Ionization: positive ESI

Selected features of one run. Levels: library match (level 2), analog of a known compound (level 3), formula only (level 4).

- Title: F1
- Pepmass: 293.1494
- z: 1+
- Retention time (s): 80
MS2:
> (70.065 4006) (C4H8N+)
> (81.034 1643) (C5H5O+)
> (83.049 1466) (C5H7O+)
> (84.045 1758) (C4H6NO+)
> (84.081 878) (C5H10N+)
> (86.096 6782) (C5H12N+)
> (90.977 823)
> (96.044 3767) (C5H6NO+)
> (114.055 4853) (C5H8NO2+)
> (116.071 2219) (C5H10NO2+)
> (120.081 995) (C8H10N+)
> (130.087 637) (C6H12NO2+)
> (136.076 3069) (C8H10NO+)
> (137.024 1498) (C7H5O3+)
> (152.107 626) (C9H14NO+)
> (158.061 608) (C10H8NO+)
> (158.112 583)
> (165.055 1700) (C9H9O3+)
> (167.082 1775) (C8H11N2O2+)
> (182.081 3283) (C9H12NO3+)
> (202.087 693) (C12H12NO2+ (loss of C3H9NO2))
> (206.082 709) (C11H12NO3+ (loss of C4H9NO))
> (233.082 1237) (C13H13O4+ (loss of C2H8N2))
> (234.076 1045) (C12H12NO4+ (loss of C3H9N))
> (247.108 1333) (C13H15N2O3+ (loss of C2H6O))
> (248.092 784) (C13H14NO4+ (loss of C2H7N))
> (275.091 1428)
> (293.149 9999) (C15H21N2O4+ (precursor))
//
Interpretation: Ion formula probably C15H21N2O4+. (p = 0.58)

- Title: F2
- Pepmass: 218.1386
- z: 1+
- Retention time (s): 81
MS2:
> (72.081 9999) (C4H10N+)
> (74.060 4916) (C3H8NO+)
> (81.034 2062) (C5H5O+)
> (84.044 1884) (C4H6NO+)
> (84.081 1471) (C5H10N+)
> (90.055 1768) (C3H8NO2+)
> (100.076 2870) (C5H10NO+)
> (101.023 1587) (C4H5O3+)
> (114.091 1423) (C6H12NO+)
> (118.086 2069) (C5H12NO2+)
> (137.060 1629) (C8H9O2+ (loss of C2H11NO2))
> (137.097 2926) (C9H13O+ (loss of CH7NO3))
> (144.081 2342)
> (154.086 1911) (C8H12NO2+ (loss of C2H8O2))
> (154.123 7171) (C9H16NO+ (loss of CH2O2 + H2O))
> (154.942 2426)
> (155.070 1429) (C8H11O3+ (loss of C2H9NO))
> (156.066 1457) (C7H10NO3+ (loss of C3H10O))
> (156.102 2149) (C8H14NO2+ (loss of C2H6O2))
> (172.097 2882) (C8H14NO3+ (loss of C2H6O))
> (172.133 5774) (C9H18NO2+ (loss of CH2O2))
> (172.944 1666)
> (172.952 7087)
> (174.076 3101) (C7H12NO4+ (loss of C3H8))
> (174.113 1515) (C8H16NO3+ (loss of C2H4O))
> (176.972 2117)
> (190.963 1457)
> (200.091 1707)
//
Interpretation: Composition C10H20NO4+; not identified further. (p = 1.00)

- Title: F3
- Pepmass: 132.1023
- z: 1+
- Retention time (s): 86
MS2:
> (72.081 410) (C4H10N+ (loss of C2H4O2))
> (72.937 1913)
> (86.097 9999) (C5H12N+ (loss of CH2O2))
> (87.100 536)
> (90.948 682)
> (99.003 442)
> (113.964 1809)
> (122.019 749)
//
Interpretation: Composition C6H14NO2+; not identified further. Possibly formed in the source. (p = 1.00)

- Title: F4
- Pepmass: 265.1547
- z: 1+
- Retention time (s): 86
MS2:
> (72.081 475) (C4H10N+ valine immonium)
> (96.044 883)
> (120.081 9999) (C8H10N+ phenylalanine immonium)
> (121.084 1098)
> (265.155 910) (C14H21N2O3+ (precursor))
//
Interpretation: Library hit: Phenylalanylvaline; C14H20N2O3; [M+H]+; CC(C)C(NC(=O)C(N)Cc1ccccc1)C(=O)O.

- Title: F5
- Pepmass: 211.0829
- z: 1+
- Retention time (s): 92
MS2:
> (69.034 176) (C4H5O+)
> (69.070 504) (C5H9+)
> (70.065 324) (C4H8N+)
> (73.029 250) (C3H5O2+)
> (88.076 356)
> (89.060 240) (C4H9O2+)
> (96.044 3855) (C5H6NO+)
> (97.048 519)
> (121.065 285)
> (126.066 1199) (C5H8N3O+ (loss of C3H3NO2))
> (136.076 1132)
> (137.079 273)
> (154.061 2680) (C6H8N3O2+ (loss of C2H3NO))
> (165.055 430)
> (165.103 430)
> (166.087 206)
> (166.122 188)
> (175.087 349)
> (182.081 218)
> (183.066 182)
> (188.925 209)
> (193.087 213)
> (193.098 601)
> (193.930 411)
> (194.082 207)
> (195.065 234)
> (196.059 375)
> (211.083 9999) (C8H11N4O3+ (precursor))
//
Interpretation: Ion C8H11N4O3+, likely [M+H]+ of C8H10N4O3; structure open. (p = 0.96).
Ranked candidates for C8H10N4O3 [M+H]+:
  14% 1,3,7-trimethyluric acid, Cn1c(=O)c2c(nc(O)n2C)n(C)c1=O
  8% 1,7,9-trimethyl-3H-purine-2,6,8-trione, Cn1c(=O)[nH]c2c(c1=O)n(C)c(=O)n2C
  5% 1,3,9-trimethyluric acid, Cn1c(=O)c2[nH]c(=O)n(C)c2n(C)c1=O
  73% something else

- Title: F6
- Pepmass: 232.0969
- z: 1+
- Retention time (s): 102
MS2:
> (57.070 145) (C4H9+)
> (72.081 591)
> (74.060 629) (C3H8NO+)
> (81.033 150) (C5H5O+)
> (84.960 188)
> (86.096 373)
> (102.055 3217) (C4H8NO2+)
> (144.081 147) (C10H10N+ (loss of C3H4O3))
> (146.060 1092) (C9H8NO+ (loss of C4H6O2))
> (148.061 264)
> (164.930 415)
> (169.086 141)
> (183.089 140)
> (186.092 267) (C12H12NO+ (loss of CH2O2))
> (188.071 2829) (C11H10NO2+ (loss of C2H4O))
> (208.955 277)
> (232.097 9999) (C13H14NO3+ (precursor))
//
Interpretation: Composition C13H14NO3+; not identified further. (p = 0.93)

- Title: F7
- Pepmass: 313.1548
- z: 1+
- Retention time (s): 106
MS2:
> (70.065 879) (C4H8N+)
> (72.081 224) (C4H10N+)
> (84.081 282) (C5H10N+)
> (86.096 240) (C5H12N+)
> (107.049 251) (C7H7O+)
> (116.071 264) (C5H10NO2+)
> (120.081 759) (C8H10N+)
> (121.076 212) (C7H9N2+)
> (121.089 1504) (C8H11N+•)
> (142.098 201)
> (148.076 366) (C9H10NO+)
> (156.102 635) (C8H14NO2+)
> (165.102 247) (C9H13N2O+)
> (166.086 4931) (C9H12NO2+)
> (167.090 565)
> (192.804 256)
> (220.133 465) (C13H18NO2+ (loss of C5H3NO))
> (222.100 207)
> (230.800 202)
> (267.149 1597) (C17H19N2O+ (loss of CH2O2))
> (268.153 392)
> (294.181 615)
> (296.128 310) (C18H18NO3+ (loss of NH3))
> (313.155 9999) (C18H21N2O3+ (precursor))
//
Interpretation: Ion C18H21N2O3+, likely [M+H]+ of C18H20N2O3; structure open. (p = 0.95).
Ranked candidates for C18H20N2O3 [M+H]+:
  14% Phe-Phe, NC(Cc1ccccc1)C(=O)NC(Cc1ccccc1)C(=O)O
  86% something else

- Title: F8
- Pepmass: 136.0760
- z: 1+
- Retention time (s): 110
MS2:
> (55.935 829)
> (81.070 471) (C6H9+ (loss of C2HNO))
> (91.054 9999) (C7H7+ (loss of CH3NO))
> (92.058 472)
> (94.065 533) (C6H8N+ (loss of C2H2O))
> (109.076 434)
> (110.060 424) (C6H8NO+ (loss of C2H2))
> (128.951 1644)
> (136.076 3547) (C8H10NO+ (precursor))
//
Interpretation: Composition C8H10NO+; not identified further. (p = 1.00)

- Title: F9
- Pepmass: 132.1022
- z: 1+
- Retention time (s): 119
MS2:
> (69.070 538) (C5H9+ (loss of CH5NO2))
> (72.081 429) (C4H10N+ (loss of C2H4O2))
> (72.937 2182)
> (86.096 9999) (C5H12N+ (loss of CH2O2))
> (87.100 563)
> (90.948 668)
> (99.003 481)
> (113.964 1625)
> (122.019 822)
> (125.003 439)
//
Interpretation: Ion C6H14NO2+, likely [M+H]+ of C6H13NO2; structure open. (p = 0.99).
Ranked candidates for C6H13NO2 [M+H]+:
  29% Leucine, CC(C)CC(N)C(=O)O
  12% Isoleucine, CCC(C)C(N)C(=O)O
  5% Norleucine, CCCCC(N)C(=O)O
  54% something else

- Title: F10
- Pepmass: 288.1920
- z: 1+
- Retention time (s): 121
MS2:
> (70.065 1005) (C4H8N+)
> (72.081 3764) (C4H10N+)
> (81.034 590) (C5H5O+)
> (84.044 887) (C4H6NO+)
> (84.081 1423) (C5H10N+)
> (86.096 3545) (C5H12N+)
> (123.044 599) (C7H7O2+)
> (129.102 9999) (C6H13N2O+)
> (130.106 903)
> (130.123 976) (C7H16NO+)
> (132.102 1865) (C6H14NO2+)
> (143.118 1748) (C7H15N2O+)
> (157.097 3283) (C7H13N2O2+)
> (197.060 641)
> (201.055 699)
> (208.883 710)
> (225.123 654) (C11H17N2O3+ (loss of C2H9NO))
> (229.050 617)
> (229.096 2206)
> (235.096 626)
> (236.878 793)
> (243.065 1239)
> (264.873 923)
> (265.021 951)
> (270.113 751)
> (271.081 767)
> (271.107 662)
> (272.091 1323)
//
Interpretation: Ion C13H26N3O4+, likely [M+H]+ of C13H25N3O4; structure open. (p = 0.92)

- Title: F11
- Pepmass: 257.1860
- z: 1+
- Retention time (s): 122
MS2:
> (70.065 657) (C4H8N+)
> (72.081 495) (C4H10N+)
> (84.081 548) (C5H10N+)
> (86.097 623) (C5H12N+)
> (98.096 9999) (C6H12N+)
> (99.100 665)
> (112.076 670) (C6H10NO+)
> (156.138 2475) (C9H18NO+)
> (257.186 2776) (C13H25N2O3+ (precursor))
//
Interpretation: Ion C13H25N2O3+, likely [M+H]+ of C13H24N2O3; structure open. Likely class: Carboxylic acids and derivatives. (p = 0.91)

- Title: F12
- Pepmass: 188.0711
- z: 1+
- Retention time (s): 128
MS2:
> (69.070 559)
> (70.065 471)
> (71.049 1030)
> (72.045 468) (C3H6NO+)
> (72.081 1181)
> (81.070 618)
> (83.086 1082)
> (86.096 513)
> (86.865 487)
> (93.070 828)
> (100.076 603)
> (107.086 718)
> (109.065 550)
> (109.101 535)
> (111.081 2179)
> (114.092 608)
> (121.966 543)
> (123.080 630)
> (125.096 1589)
> (142.065 1825) (C10H8N+ (loss of CH2O2))
> (144.081 591) (C10H10N+ (loss of CO2))
> (144.102 787)
> (146.060 1243) (C9H8NO+ (loss of C2H2O))
> (153.091 1716)
> (162.055 4960) (C9H8NO2+ (loss of C2H2))
> (170.060 9999) (C11H8NO+ (loss of H2O))
> (171.064 1294)
> (188.071 3540) (C11H10NO2+ (precursor))
//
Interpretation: Composition C11H10NO2+; not identified further. (p = 1.00)

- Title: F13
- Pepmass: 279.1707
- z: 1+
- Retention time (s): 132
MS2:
> (70.065 887) (C4H8N+)
> (72.081 368) (C4H10N+)
> (84.081 683) (C5H10N+)
> (86.096 510) (C5H12N+)
> (96.044 413) (C5H6NO+)
> (116.071 307) (C5H10NO2+)
> (120.081 500) (C8H10N+)
> (121.089 314) (C8H11N+•)
> (136.076 657) (C8H10NO+)
> (148.076 225) (C9H10NO+)
> (149.023 557) (C8H5O3+)
> (150.055 183) (C8H8NO2+)
> (163.039 193) (C9H7O3+)
> (165.066 250) (C8H9N2O2+)
> (166.086 1230) (C9H12NO2+)
> (180.102 561) (C10H14NO2+ (loss of C5H9NO))
> (187.075 210) (C12H11O2+ (loss of C3H12N2O))
> (219.065 186)
> (233.081 246)
> (233.165 1920) (C14H21N2O+ (loss of CH2O2))
> (234.112 290) (C13H16NO3+ (loss of C2H7N))
> (234.169 499)
> (235.144 266) (C13H19N2O2+ (loss of C2H4O))
> (261.123 285)
> (262.107 410)
> (262.143 265)
> (263.090 342)
> (279.170 9999) (C15H23N2O3+ (precursor))
//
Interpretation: Ion C15H23N2O3+, likely [M+H]+ of C15H22N2O3; structure open. (p = 0.75)

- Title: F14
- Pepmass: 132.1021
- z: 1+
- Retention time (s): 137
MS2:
> (69.070 413) (C5H9+ (loss of CH5NO2))
> (72.937 1483)
> (86.096 9999) (C5H12N+ (loss of CH2O2))
> (87.100 633)
> (105.070 511)
> (113.964 1060)
> (122.019 832)
//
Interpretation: Ion C6H14NO2+, likely [M+H]+ of C6H13NO2; structure open. (p = 0.99).
Ranked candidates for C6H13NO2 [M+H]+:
  29% Leucine, CC(C)CC(N)C(=O)O
  12% Isoleucine, CCC(C)C(N)C(=O)O
  5% Norleucine, CCCCC(N)C(=O)O
  54% something else

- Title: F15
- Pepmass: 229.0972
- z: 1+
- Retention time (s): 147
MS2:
> (70.065 1478) (C4H8N+)
> (72.081 500)
> (86.096 655)
> (123.081 469)
> (133.101 783) (C10H13+ (loss of C3N2O2))
> (138.092 293)
> (155.070 339)
> (158.096 393) (C11H12N+ (loss of C2HNO2))
> (159.092 746) (C10H11N2+ (loss of C3H2O2))
> (182.082 332)
> (182.118 363)
> (183.092 6899) (C12H11N2+ (loss of CH2O2))
> (184.096 1055)
> (184.133 305)
> (188.071 426) (C11H10NO2+ (loss of C2H3N))
> (202.087 1268) (C12H12NO2+ (loss of HCN))
> (214.086 528)
> (229.097 9999) (C13H13N2O2+ (precursor))
//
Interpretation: Ion formula probably C13H13N2O2+. (p = 0.78)

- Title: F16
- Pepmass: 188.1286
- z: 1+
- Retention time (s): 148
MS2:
> (55.055 837) (C4H7+)
> (69.070 1451) (C5H9+)
> (71.049 1725) (C4H7O+)
> (72.081 970) (C4H10N+)
> (79.054 640) (C6H7+)
> (83.086 2137) (C6H11+)
> (85.065 721) (C5H9O+)
> (86.096 784) (C5H12N+)
> (93.070 1627) (C7H9+ (loss of C2H9NO3))
> (95.086 583) (C7H11+ (loss of C2H7NO3))
> (96.044 642) (C5H6NO+ (loss of C4H12O2))
> (96.081 733) (C6H10N+ (loss of C3H8O3))
> (107.086 1405) (C8H11+ (loss of CH7NO3))
> (110.060 2358) (C6H8NO+ (loss of C3H10O2))
> (110.097 5454) (C7H12N+ (loss of C2H6O3))
> (111.081 5834) (C7H11O+ (loss of C2H7NO2))
> (125.096 6479) (C8H13O+ (loss of CH5NO2))
> (126.100 567)
> (138.092 9999) (C8H12NO+ (loss of CH6O2))
> (139.095 819)
> (140.107 1421) (C8H14NO+ (loss of CH4O2))
> (153.091 3357) (C9H13O2+ (loss of H2O + NH3))
> (156.102 3029) (C8H14NO2+ (loss of CH4O))
> (170.118 7226) (C9H16NO2+ (loss of H2O))
> (171.102 1122) (C9H15O3+ (loss of NH3))
> (171.121 746)
> (171.138 586)
> (188.128 542) (C9H18NO3+ (precursor))
//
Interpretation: Composition C9H18NO3+; not identified further. (p = 0.96)

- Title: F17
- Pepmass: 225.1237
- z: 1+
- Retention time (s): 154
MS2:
> (119.086 581) (C9H11+)
> (121.101 9999) (C9H13+)
> (135.117 453) (C10H15+ (loss of CH2N2O3))
> (149.096 493) (C10H13O+ (loss of CH4N2O2))
> (163.112 2276)
> (164.107 591) (C10H14NO+ (loss of CH3NO2))
> (180.102 606) (C10H14NO2+ (loss of CH3NO))
> (181.122 1627)
> (191.107 2173)
> (208.097 734) (C11H14NO3+ (loss of NH3))
> (209.117 594)
//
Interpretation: Ion C11H17N2O3+, likely [M+H]+ of C11H16N2O3; structure open. (p = 0.94).
Ranked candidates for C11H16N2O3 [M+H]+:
  17% Butalbital, C=CCC1(CC(C)C)C(=O)NC(=O)NC1=O
  3% [(2E)-2-hydroxyimino-1-adamantyl] carbamate, NC(=O)OC12CC3CC(CC(C3)C1=NO)C2
  80% something else

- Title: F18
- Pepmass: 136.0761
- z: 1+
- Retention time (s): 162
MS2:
> (53.039 254) (C4H5+ (loss of C4H5NO))
> (55.055 334) (C4H7+ (loss of C4H3NO))
> (55.935 260)
> (57.070 295)
> (67.055 508) (C5H7+ (loss of C3H3NO))
> (79.054 527) (C6H7+ (loss of C2H3NO))
> (81.070 2959) (C6H9+ (loss of C2HNO))
> (88.968 303)
> (91.054 3510) (C7H7+ (loss of CH3NO))
> (92.058 227)
> (93.057 260)
> (93.070 1499) (C7H9+ (loss of HNCO))
> (95.049 665) (C6H7O+ (loss of C2H3N))
> (95.086 2522)
> (96.081 232)
> (102.875 237)
> (107.086 369)
> (108.081 532) (C7H10N+ (loss of CO))
> (109.065 269) (C7H9O+ (loss of HCN))
> (109.101 621)
> (110.060 403) (C6H8NO+ (loss of C2H2))
> (111.055 309)
> (118.065 521) (C8H8N+ (loss of H2O))
> (119.016 228)
> (119.049 488) (C8H7O+ (loss of NH3))
> (126.055 533)
> (128.951 812)
> (136.076 9999) (C8H10NO+ (precursor))
//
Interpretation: Composition C8H10NO+; not identified further. (p = 1.00)

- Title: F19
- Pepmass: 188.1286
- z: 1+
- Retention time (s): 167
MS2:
> (57.034 655) (C3H5O+)
> (86.097 9999) (C5H12N+)
> (87.100 513)
> (111.081 508) (C7H11O+ (loss of C2H7NO2))
> (125.096 514) (C8H13O+ (loss of CH5NO2))
> (132.102 3430) (C6H14NO2+ (loss of C3H4O))
> (142.123 1315) (C8H16NO+ (loss of CH2O2))
//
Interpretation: Ion C9H18NO3+, likely [M+H]+ of C9H17NO3; structure open. Likely class: Carboxylic acids and derivatives. (p = 0.98).
Ranked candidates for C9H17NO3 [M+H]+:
  21% 4-methyl-2-(propanoylamino)pentanoic acid, CCC(=O)NC(CC(C)C)C(=O)O
  79% something else

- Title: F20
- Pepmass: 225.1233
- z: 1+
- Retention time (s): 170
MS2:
> (97.076 633) (C5H9N2+)
> (109.101 339) (C8H13+)
> (119.086 352) (C9H11+)
> (121.101 395) (C9H13+)
> (137.071 433) (C7H9N2O+ (loss of C4H8O2))
> (150.092 3022) (C9H12NO+ (loss of C2H5NO2))
> (152.095 1836) (C8H12N2O+•)
> (161.096 313)
> (166.086 555) (C9H12NO2+ (loss of C2H5NO))
> (166.110 334)
> (179.118 625) (C10H15N2O+ (loss of CH2O2))
> (180.102 471) (C10H14NO2+ (loss of CH3NO))
> (181.134 7817) (C10H17N2O+ (loss of CO2))
> (182.137 1052)
> (191.107 500)
> (207.113 729) (C11H15N2O2+ (loss of H2O))
> (208.097 628) (C11H14NO3+ (loss of NH3))
> (225.123 9999) (C11H17N2O3+ (precursor))
//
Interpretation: Ion C11H17N2O3+, likely [M+H]+ of C11H16N2O3; structure open. (p = 0.89)
